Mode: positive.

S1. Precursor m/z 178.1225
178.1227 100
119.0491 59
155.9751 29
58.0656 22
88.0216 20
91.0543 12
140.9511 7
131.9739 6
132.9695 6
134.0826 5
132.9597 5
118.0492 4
The ion is C11H16NO+. Retention 1.7 min.
Structure candidates for C11H16NO [M]+, most likely first: trimethyl(phenacyl)azanium, C[N+](C)(C)CC(=O)c1ccccc1: 23% | (3-formylphenyl)methyl-trimethylazanium, C[N+](C)(C)Cc1cccc(C=O)c1: 18% | (2-formylphenyl)methyl-trimethylazanium, C[N+](C)(C)Cc1ccccc1C=O: 17% | (4-formylphenyl)methyl-trimethylazanium, C[N+](C)(C)Cc1ccc(C=O)cc1: 4% | none of these: 38%
Assigned peaks: m/z 178.1227 C11H16NO+ (precursor) | m/z 119.0491 C8H7O+ loss of C3H9N | m/z 91.0543 C7H7+ loss of C4H9NO | m/z 58.0656 C3H8N+ loss of C8H8O

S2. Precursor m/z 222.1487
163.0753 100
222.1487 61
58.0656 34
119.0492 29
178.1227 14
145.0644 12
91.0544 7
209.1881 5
The ion is C13H20NO2+. Retention 1.9 min.
Assigned peaks: m/z 222.1487 C13H20NO2+ (precursor) | m/z 178.1227 C11H16NO+ loss of C2H4O | m/z 163.0753 C10H11O2+ loss of C3H9N | m/z 145.0644 C10H9O+ loss of C3H11NO | m/z 119.0492 C8H7O+ loss of C5H13NO | m/z 91.0544 C7H7+ loss of C6H13NO2 | m/z 58.0656 C3H8N+ loss of C10H12O2

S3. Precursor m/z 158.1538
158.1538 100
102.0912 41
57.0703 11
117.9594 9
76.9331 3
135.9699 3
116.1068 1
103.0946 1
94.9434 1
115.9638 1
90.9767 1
Ion C9H20NO+, likely [M+H]+ of C9H19NO; structure open. Retention 2.3 min.
Assigned peaks: m/z 158.1538 C9H20NO+ (precursor) | m/z 102.0912 C5H12NO+ loss of C4H8 | m/z 57.0703 C4H9+ loss of C5H11NO

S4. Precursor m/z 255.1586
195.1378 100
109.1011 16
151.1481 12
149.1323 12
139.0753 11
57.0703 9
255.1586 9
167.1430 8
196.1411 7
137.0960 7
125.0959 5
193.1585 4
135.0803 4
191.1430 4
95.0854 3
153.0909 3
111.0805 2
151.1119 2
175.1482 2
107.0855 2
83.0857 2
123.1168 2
Ion C14H23O4+, likely [M+H]+ of C14H22O4; structure open. Retention 2.3 min.
Assigned peaks: m/z 255.1586 C14H23O4+ (precursor) | m/z 195.1378 C12H19O2+ loss of C2H4O2 | m/z 193.1585 C13H21O+ loss of CH2O3 | m/z 191.1430 C13H19O+ loss of CH2O2 + H2O | m/z 167.1430 C11H19O+ loss of C3H4O3 | m/z 151.1481 C11H19+ loss of C3H4O4 | m/z 149.1323 C11H17+ loss of C3H6O4 | m/z 139.0753 C8H11O2+ loss of C6H12O2 | m/z 137.0960 C9H13O+ loss of C5H10O3 | m/z 135.0803 C9H11O+ loss of C5H12O3 | m/z 125.0959 C8H13O+ loss of C6H10O3 | m/z 109.1011 C8H13+ loss of C6H10O4 | m/z 57.0703 C4H9+ loss of C10H14O4

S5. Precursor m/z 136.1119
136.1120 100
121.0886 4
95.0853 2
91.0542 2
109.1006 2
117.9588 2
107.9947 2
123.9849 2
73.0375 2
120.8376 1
The ion is C9H14N+. Retention 2.3 min.
Assigned peaks: m/z 136.1120 C9H14N+ (precursor) | m/z 121.0886 C8H11N+• | m/z 109.1006 C8H13+ loss of HCN | m/z 95.0853 C7H11+ loss of C2H3N | m/z 91.0542 C7H7+ loss of C2H7N

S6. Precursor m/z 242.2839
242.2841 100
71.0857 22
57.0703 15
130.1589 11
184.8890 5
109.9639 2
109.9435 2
The ion is C16H36N+. Class: Organonitrogen compounds. Retention 2.4 min.
Assigned peaks: m/z 242.2841 C16H36N+ (precursor) | m/z 130.1589 C8H20N+ loss of C8H16 | m/z 71.0857 C5H11+ loss of C11H25N | m/z 57.0703 C4H9+ loss of C12H27N

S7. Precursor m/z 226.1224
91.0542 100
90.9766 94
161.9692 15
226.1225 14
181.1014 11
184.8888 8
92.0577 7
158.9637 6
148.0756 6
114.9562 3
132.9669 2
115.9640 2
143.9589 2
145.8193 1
The ion is C15H16NO+. Retention 2.4 min.
Assigned peaks: m/z 226.1225 C15H16NO+ (precursor) | m/z 181.1014 C14H13+ loss of CH3NO | m/z 148.0756 C9H10NO+ loss of C6H6 | m/z 91.0542 C7H7+ loss of C8H9NO

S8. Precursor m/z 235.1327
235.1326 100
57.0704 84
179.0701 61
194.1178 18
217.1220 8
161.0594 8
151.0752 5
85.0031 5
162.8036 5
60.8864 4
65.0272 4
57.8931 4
The ion is C14H19O3+. Retention 2.4 min.
Assigned peaks: m/z 235.1326 C14H19O3+ (precursor) | m/z 217.1220 C14H17O2+ loss of H2O | m/z 179.0701 C10H11O3+ loss of C4H8 | m/z 161.0594 C10H9O2+ loss of C4H10O | m/z 151.0752 C9H11O2+ loss of C5H8O | m/z 57.0704 C4H9+ loss of C10H10O3

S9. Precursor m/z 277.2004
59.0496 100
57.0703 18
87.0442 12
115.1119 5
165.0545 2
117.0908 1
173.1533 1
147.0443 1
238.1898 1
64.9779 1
Ion C14H29O5+, likely [M+H]+ of C14H28O5; structure open. Retention 2.5 min.
Assigned peaks: m/z 115.1119 C7H15O+ loss of C7H14O4 | m/z 87.0442 C4H7O2+ loss of C10H22O3 | m/z 59.0496 C3H7O+ | m/z 57.0703 C4H9+

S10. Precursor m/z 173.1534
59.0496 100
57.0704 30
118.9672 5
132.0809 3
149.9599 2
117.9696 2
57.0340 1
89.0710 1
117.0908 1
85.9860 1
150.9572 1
Ion C10H21O2+, likely [M+H]+ of C10H20O2; structure open. Retention 2.5 min.
Structure candidates for C10H20O2 [M+H]+, most likely first: Heptanal propyleneglycol acetal, CCCCCCC1OCC(C)O1: 25% | none of these: 75%
Assigned peaks: m/z 59.0496 C3H7O+ loss of C7H14O | m/z 57.0704 C4H9+ loss of C6H12O2

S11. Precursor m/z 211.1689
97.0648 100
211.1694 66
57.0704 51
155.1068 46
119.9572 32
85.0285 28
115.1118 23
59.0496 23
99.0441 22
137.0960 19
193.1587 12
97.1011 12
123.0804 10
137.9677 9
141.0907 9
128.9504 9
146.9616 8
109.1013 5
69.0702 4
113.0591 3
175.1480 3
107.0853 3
The ion is C13H23O2+. Class: Organooxygen compounds. Retention 2.5 min.
Assigned peaks: m/z 211.1694 C13H23O2+ (precursor) | m/z 193.1587 C13H21O+ loss of H2O | m/z 155.1068 C9H15O2+ loss of C4H8 | m/z 141.0907 C8H13O2+ loss of C5H10 | m/z 137.0960 C9H13O+ loss of C4H10O | m/z 123.0804 C8H11O+ loss of C5H12O | m/z 115.1118 C7H15O+ loss of C6H8O | m/z 109.1013 C8H13+ loss of C5H10O2 | m/z 99.0441 C5H7O2+ loss of C8H16 | m/z 97.1011 C7H13+ loss of C6H10O2 | m/z 97.0648 C6H9O+ loss of C7H14O | m/z 85.0285 C4H5O2+ loss of C9H18 | m/z 59.0496 C3H7O+ loss of C10H16O | m/z 57.0704 C4H9+ loss of C9H14O2

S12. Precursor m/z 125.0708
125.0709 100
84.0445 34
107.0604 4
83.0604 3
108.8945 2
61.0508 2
The ion is C6H9N2O+. Retention 2.6 min.
Assigned peaks: m/z 125.0709 C6H9N2O+ (precursor) | m/z 107.0604 C6H7N2+ loss of H2O | m/z 84.0445 C4H6NO+ loss of C2H3N | m/z 83.0604 C4H7N2+ loss of C2H2O

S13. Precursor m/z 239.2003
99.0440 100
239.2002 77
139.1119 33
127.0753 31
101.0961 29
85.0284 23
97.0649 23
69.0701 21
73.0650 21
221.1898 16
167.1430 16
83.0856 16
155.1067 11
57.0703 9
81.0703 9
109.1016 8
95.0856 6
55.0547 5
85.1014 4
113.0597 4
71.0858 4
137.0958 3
The ion is C15H27O2+. Retention 2.6 min.
Assigned peaks: m/z 239.2002 C15H27O2+ (precursor) | m/z 221.1898 C15H25O+ loss of H2O | m/z 167.1430 C11H19O+ loss of C4H8O | m/z 155.1067 C9H15O2+ loss of C6H12 | m/z 139.1119 C9H15O+ loss of C6H12O | m/z 127.0753 C7H11O2+ loss of C8H16 | m/z 109.1016 C8H13+ loss of C7H14O2 | m/z 101.0961 C6H13O+ loss of C9H14O | m/z 99.0440 C5H7O2+ loss of C10H20 | m/z 97.0649 C6H9O+ loss of C9H18O | m/z 95.0856 C7H11+ loss of C8H16O2 | m/z 85.0284 C4H5O2+ loss of C11H22 | m/z 83.0856 C6H11+ loss of C9H16O2 | m/z 81.0703 C6H9+ loss of C9H18O2 | m/z 73.0650 C4H9O+ loss of C11H18O | m/z 69.0701 C5H9+ loss of C10H18O2 | m/z 57.0703 C4H9+ loss of C11H18O2 | m/z 55.0547 C4H7+ loss of C11H20O2

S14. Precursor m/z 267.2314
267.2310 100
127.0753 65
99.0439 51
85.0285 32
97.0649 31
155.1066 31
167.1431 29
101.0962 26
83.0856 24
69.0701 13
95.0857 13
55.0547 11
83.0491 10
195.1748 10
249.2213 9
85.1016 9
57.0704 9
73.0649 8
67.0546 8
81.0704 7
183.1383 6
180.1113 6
The ion is C17H31O2+. Retention 2.7 min.
Assigned peaks: m/z 267.2310 C17H31O2+ (precursor) | m/z 249.2213 C17H29O+ loss of H2O | m/z 195.1748 C13H23O+ loss of C4H8O | m/z 183.1383 C11H19O2+ loss of C6H12 | m/z 167.1431 C11H19O+ loss of C6H12O | m/z 155.1066 C9H15O2+ loss of C8H16 | m/z 127.0753 C7H11O2+ loss of C10H20 | m/z 101.0962 C6H13O+ loss of C11H18O | m/z 99.0439 C5H7O2+ loss of C12H24 | m/z 97.0649 C6H9O+ loss of C11H22O | m/z 95.0857 C7H11+ loss of C10H20O2 | m/z 85.1016 C6H13+ loss of C11H18O2 | m/z 85.0285 C4H5O2+ loss of C13H26 | m/z 83.0856 C6H11+ loss of C11H20O2 | m/z 83.0491 C5H7O+ loss of C12H24O | m/z 81.0704 C6H9+ loss of C11H22O2 | m/z 73.0649 C4H9O+ loss of C13H22O | m/z 69.0701 C5H9+ loss of C12H22O2 | m/z 67.0546 C5H7+ | m/z 57.0704 C4H9+ | m/z 55.0547 C4H7+

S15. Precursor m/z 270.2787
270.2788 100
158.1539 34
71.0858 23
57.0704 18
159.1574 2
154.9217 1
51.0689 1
Ion C17H36NO+, likely [M+H]+ of C17H35NO; structure open. Retention 2.8 min.
Structure candidates for C17H35NO [M+H]+, most likely first: N,N-bis(2-ethylhexyl)formamide, CCCCC(CC)CN(C=O)CC(CC)CCCC: 15% | N,N-dioctylformamide, CCCCCCCCN(C=O)CCCCCCCC: 6% | N-octylnonanamide, CCCCCCCCNC(=O)CCCCCCCC: 4% | none of these: 75%
Assigned peaks: m/z 270.2788 C17H36NO+ (precursor) | m/z 158.1539 C9H20NO+ loss of C8H16 | m/z 71.0858 C5H11+ loss of C12H25NO | m/z 57.0704 C4H9+

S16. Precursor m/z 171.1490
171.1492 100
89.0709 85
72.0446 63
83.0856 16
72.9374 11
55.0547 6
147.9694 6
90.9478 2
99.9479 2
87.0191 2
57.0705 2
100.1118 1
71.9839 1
Ion C9H19N2O+, likely [M+H]+ of C9H18N2O; structure open. Retention 2.8 min.
Structure candidates for C9H18N2O [M+H]+, most likely first: 3-Cyclohexyl-1,1-dimethylurea, CN(C)C(=O)NC1CCCCC1: 29% | none of these: 71%
Assigned peaks: m/z 171.1492 C9H19N2O+ (precursor) | m/z 89.0709 C3H9N2O+ loss of C6H10 | m/z 83.0856 C6H11+ loss of C3H8N2O | m/z 72.0446 C3H6NO+ loss of C6H13N | m/z 55.0547 C4H7+ loss of C5H12N2O

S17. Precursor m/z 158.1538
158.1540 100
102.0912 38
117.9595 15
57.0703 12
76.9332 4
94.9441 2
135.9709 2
Ion C9H20NO+, likely [M+H]+ of C9H19NO; structure open. Retention 2.8 min.
Assigned peaks: m/z 158.1540 C9H20NO+ (precursor) | m/z 102.0912 C5H12NO+ loss of C4H8 | m/z 57.0703 C4H9+ loss of C5H11NO

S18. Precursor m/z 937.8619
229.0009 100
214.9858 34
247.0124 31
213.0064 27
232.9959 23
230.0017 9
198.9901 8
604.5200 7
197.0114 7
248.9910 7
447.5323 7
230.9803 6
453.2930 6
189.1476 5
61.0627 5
Unknown. Retention 2.8 min.

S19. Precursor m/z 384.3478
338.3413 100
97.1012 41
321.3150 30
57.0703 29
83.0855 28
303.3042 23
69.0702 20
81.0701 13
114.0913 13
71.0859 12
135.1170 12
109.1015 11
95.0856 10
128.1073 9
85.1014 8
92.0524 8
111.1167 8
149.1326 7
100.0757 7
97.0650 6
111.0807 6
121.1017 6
Ion C23H46NO3+, likely [M+H]+ of C23H45NO3; structure open. Retention 2.8 min.
Structure candidates for C23H45NO3 [M+H]+, most likely first: 23-amino-23-oxotricosanoic acid, NC(=O)CCCCCCCCCCCCCCCCCCCCCC(=O)O: 14% | none of these: 86%
Assigned peaks: m/z 338.3413 C22H44NO+ loss of CH2O2 | m/z 321.3150 C22H41O+ loss of CH5NO2 | m/z 303.3042 C22H39+ loss of CH7NO3 | m/z 149.1326 C11H17+ | m/z 135.1170 C10H15+ | m/z 128.1073 C7H14NO+ | m/z 121.1017 C9H13+ | m/z 114.0913 C6H12NO+ | m/z 111.1167 C8H15+ | m/z 111.0807 C7H11O+ | m/z 109.1015 C8H13+ | m/z 100.0757 C5H10NO+ | m/z 97.1012 C7H13+ | m/z 97.0650 C6H9O+ | m/z 95.0856 C7H11+ | m/z 85.1014 C6H13+ | m/z 83.0855 C6H11+ | m/z 81.0701 C6H9+ | m/z 71.0859 C5H11+ | m/z 69.0702 C5H9+ | m/z 57.0703 C4H9+

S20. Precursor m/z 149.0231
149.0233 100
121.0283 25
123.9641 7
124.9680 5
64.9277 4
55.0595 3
The ion is C8H5O3+. Retention 2.9 min.
Assigned peaks: m/z 149.0233 C8H5O3+ (precursor) | m/z 121.0283 C7H5O2+ loss of CO

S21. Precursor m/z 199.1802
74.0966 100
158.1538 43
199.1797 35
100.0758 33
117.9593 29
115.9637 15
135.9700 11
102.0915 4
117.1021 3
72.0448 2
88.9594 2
The ion is C11H23N2O+. Retention 3.0 min.
Assigned peaks: m/z 199.1797 C11H23N2O+ (precursor) | m/z 158.1538 C9H20NO+ loss of C2H3N | m/z 100.0758 C5H10NO+ loss of C6H13N | m/z 74.0966 C4H12N+ loss of C7H11NO

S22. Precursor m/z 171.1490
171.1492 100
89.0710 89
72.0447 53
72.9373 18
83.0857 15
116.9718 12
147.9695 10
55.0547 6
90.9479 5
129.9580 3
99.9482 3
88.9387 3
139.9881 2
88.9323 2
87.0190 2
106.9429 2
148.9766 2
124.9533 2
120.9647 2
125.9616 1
Ion C9H19N2O+, likely [M+H]+ of C9H18N2O; structure open. Retention 3.3 min.
Structure candidates for C9H18N2O [M+H]+, most likely first: 3-Cyclohexyl-1,1-dimethylurea, CN(C)C(=O)NC1CCCCC1: 29% | none of these: 71%
Assigned peaks: m/z 171.1492 C9H19N2O+ (precursor) | m/z 89.0710 C3H9N2O+ loss of C6H10 | m/z 83.0857 C6H11+ loss of C3H8N2O | m/z 72.0447 C3H6NO+ loss of C6H13N | m/z 55.0547 C4H7+ loss of C5H12N2O

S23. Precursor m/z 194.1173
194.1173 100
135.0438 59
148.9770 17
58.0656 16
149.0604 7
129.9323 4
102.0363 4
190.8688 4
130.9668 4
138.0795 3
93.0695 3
Ion C11H16NO2+, likely [M+H]+ of C11H15NO2; structure open. Retention 3.4 min.
Structure candidates for C11H15NO2 [M+H]+, most likely first: 1,3-Benzodioxolylbutanamine, CCC(N)Cc1ccc2c(c1)OCO2: 10% | CNC(C)Cc1cccc(C(=O)O)c1 (in silico): 4% | none of these: 86%
Assigned peaks: m/z 194.1173 C11H16NO2+ (precursor) | m/z 149.0604 C9H9O2+ loss of C2H7N | m/z 135.0438 C8H7O2+ loss of C3H9N | m/z 93.0695 C7H9+ loss of C4H7NO2 | m/z 58.0656 C3H8N+ loss of C8H8O2

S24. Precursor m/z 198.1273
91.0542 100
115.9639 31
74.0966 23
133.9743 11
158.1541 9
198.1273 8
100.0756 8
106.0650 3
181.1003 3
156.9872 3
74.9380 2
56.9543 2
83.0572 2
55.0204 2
The ion is C14H16N+. Class: Benzene and substituted derivatives. Retention 3.5 min.
Assigned peaks: m/z 198.1273 C14H16N+ (precursor) | m/z 91.0542 C7H7+ loss of C7H9N

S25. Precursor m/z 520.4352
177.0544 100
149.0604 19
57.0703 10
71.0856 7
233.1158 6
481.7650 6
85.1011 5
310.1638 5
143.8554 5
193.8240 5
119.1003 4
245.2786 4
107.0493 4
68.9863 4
Ion C32H58NO4+, likely [M+NH4]+ of C32H54O4; structure open. Retention 3.6 min.
Assigned peaks: m/z 177.0544 C10H9O3+ | m/z 149.0604 C9H9O2+ | m/z 107.0493 C7H7O+ | m/z 85.1011 C6H13+ | m/z 71.0856 C5H11+ | m/z 57.0703 C4H9+

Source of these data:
Acquired on: Q Exactive
Study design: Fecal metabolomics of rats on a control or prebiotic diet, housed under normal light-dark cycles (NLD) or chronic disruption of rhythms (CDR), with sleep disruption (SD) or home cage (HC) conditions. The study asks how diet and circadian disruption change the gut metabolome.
Run type: blank
Project: ONR Primary - Rat - fecal
